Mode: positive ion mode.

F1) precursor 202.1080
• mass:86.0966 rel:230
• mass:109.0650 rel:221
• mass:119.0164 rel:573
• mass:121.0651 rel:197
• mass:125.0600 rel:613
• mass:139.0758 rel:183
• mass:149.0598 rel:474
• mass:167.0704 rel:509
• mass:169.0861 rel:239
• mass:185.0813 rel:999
Ion formula C9H16NO4+; adduct and structure open. Retention 1.1 min.
Fragment ions: m/z 109.0650 C7H9O+; m/z 121.0651 C8H9O+; m/z 125.0600 C7H9O2+; m/z 139.0758 C8H11O2+; m/z 149.0598 C9H9O2+; m/z 167.0704 C9H11O3+; m/z 185.0813 C9H13O4+

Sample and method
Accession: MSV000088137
